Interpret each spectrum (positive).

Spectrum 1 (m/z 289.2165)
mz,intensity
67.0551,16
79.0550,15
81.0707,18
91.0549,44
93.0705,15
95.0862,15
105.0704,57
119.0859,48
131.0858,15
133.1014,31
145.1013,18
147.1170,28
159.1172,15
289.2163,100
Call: The ion is C19H29O2+. Estimated probability 1.00. CE 27.5.
Annotated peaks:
  289.2163 C19H29O2+ (precursor)
  159.1172 C12H15+
  147.1170 C11H15+
  145.1013 C11H13+
  133.1014 C10H13+
  131.0858 C10H11+
  119.0859 C9H11+
  105.0704 C8H9+
  95.0862 C7H11+
  93.0705 C7H9+
  91.0549 C7H7+
  81.0707 C6H9+
  79.0550 C6H7+
  67.0551 C5H7+

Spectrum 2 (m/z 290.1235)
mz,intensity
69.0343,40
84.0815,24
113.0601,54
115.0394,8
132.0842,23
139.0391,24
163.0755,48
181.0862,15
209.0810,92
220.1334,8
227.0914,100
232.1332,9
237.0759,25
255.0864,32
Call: The ion is C12H20NO7+. Estimated probability 1.00. CE 27.5.
Annotated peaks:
  255.0864 C12H15O6+
  237.0759 C12H13O5+
  227.0914 C11H15O5+
  209.0810 C11H13O4+
  181.0862 C10H13O3+
  163.0755 C10H11O2+
  139.0391 C7H7O3+
  115.0394 C5H7O3+
  113.0601 C6H9O2+
  69.0343 C4H5O+

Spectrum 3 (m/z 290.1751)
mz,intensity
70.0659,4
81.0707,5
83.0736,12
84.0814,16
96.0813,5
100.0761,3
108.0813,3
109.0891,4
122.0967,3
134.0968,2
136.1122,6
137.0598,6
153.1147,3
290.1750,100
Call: The ion is C17H24NO3+. Estimated probability 0.99. CE 27.5.
Annotated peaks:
  290.1750 C17H24NO3+ (precursor)
  137.0598 C8H9O2+
  136.1122 C9H14N+
  134.0968 C9H12N+
  122.0967 C8H12N+
  108.0813 C7H10N+
  100.0761 C5H10NO+
  96.0813 C6H10N+
  84.0814 C5H10N+
  81.0707 C6H9+
  70.0659 C4H8N+

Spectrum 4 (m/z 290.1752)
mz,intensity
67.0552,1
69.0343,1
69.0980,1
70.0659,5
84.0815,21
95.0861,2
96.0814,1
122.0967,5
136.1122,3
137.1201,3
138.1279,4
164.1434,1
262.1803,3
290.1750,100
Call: The ion is C17H24NO3+. Estimated probability 0.97. CE 27.5.
Annotated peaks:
  290.1750 C17H24NO3+ (precursor)
  262.1803 C16H24NO2+
  164.1434 C11H18N+
  138.1279 C9H16N+
  136.1122 C9H14N+
  122.0967 C8H12N+
  96.0814 C6H10N+
  95.0861 C7H11+
  84.0815 C5H10N+
  70.0659 C4H8N+
  69.0343 C4H5O+
  67.0552 C5H7+

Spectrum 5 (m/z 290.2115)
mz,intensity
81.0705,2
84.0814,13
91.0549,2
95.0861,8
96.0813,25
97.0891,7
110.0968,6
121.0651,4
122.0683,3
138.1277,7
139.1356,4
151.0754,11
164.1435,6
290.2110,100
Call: The ion is C18H28NO2+. Estimated probability 0.95. CE 27.5.
Annotated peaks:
  290.2110 C18H28NO2+ (precursor)
  164.1435 C11H18N+
  151.0754 C9H11O2+
  138.1277 C9H16N+
  121.0651 C8H9O+
  110.0968 C7H12N+
  96.0813 C6H10N+
  95.0861 C7H11+
  91.0549 C7H7+
  84.0814 C5H10N+
  81.0705 C6H9+

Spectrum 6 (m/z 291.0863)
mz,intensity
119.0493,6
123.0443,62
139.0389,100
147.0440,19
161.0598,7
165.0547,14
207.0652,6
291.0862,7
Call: Putatively epicatechin (C15H14O6, [M+H]+): Oc1cc(O)c2c(c1)OC(c1ccc(O)c(O)c1)C(O)C2 The spectrum does not separate it from 3`,4,4`,5,7-Pentahydroxyflavan (Oc1cc(O)c2c(c1)OC(c1ccc(O)c(O)c1)CC2O). CE 27.5.
Annotated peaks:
  291.0862 C15H15O6+ (precursor)
  207.0652 C11H11O4+
  165.0547 C9H9O3+
  161.0598 C10H9O2+
  147.0440 C9H7O2+
  139.0389 C7H7O3+
  123.0443 C7H7O2+
  119.0493 C8H7O+

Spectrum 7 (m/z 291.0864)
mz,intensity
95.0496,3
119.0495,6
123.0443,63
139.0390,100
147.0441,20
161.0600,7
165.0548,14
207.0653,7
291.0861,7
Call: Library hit: epicatechin; C15H14O6; [M+H]+; Oc1cc(O)c2c(c1)OC(c1ccc(O)c(O)c1)C(O)C2. The spectrum does not separate it from 3`,4,4`,5,7-Pentahydroxyflavan (Oc1cc(O)c2c(c1)OC(c1ccc(O)c(O)c1)CC2O). CE 27.5.
Annotated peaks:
  291.0861 C15H15O6+ (precursor)
  207.0653 C11H11O4+
  165.0548 C9H9O3+
  161.0600 C10H9O2+
  147.0441 C9H7O2+
  139.0390 C7H7O3+
  123.0443 C7H7O2+
  119.0495 C8H7O+
  95.0496 C6H7O+

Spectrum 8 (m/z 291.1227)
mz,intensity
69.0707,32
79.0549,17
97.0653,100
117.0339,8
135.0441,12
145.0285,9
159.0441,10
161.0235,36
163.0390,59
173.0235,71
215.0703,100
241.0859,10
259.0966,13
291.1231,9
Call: The ion is C16H19O5+. Estimated probability 0.97. CE 27.5.
Annotated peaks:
  291.1231 C16H19O5+ (precursor)
  259.0966 C15H15O4+
  241.0859 C15H13O3+
  215.0703 C13H11O3+
  163.0390 C9H7O3+
  161.0235 C9H5O3+
  159.0441 C10H7O2+
  145.0285 C9H5O2+
  135.0441 C8H7O2+
  117.0339 C8H5O+
  97.0653 C6H9O+
  79.0549 C6H7+
  69.0707 C5H9+

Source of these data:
Study organism: Stemona japonica
MS platform: Q Exactive
Study: Reference metabolome of Stemona japonica, several tissues, redundant spectra removed
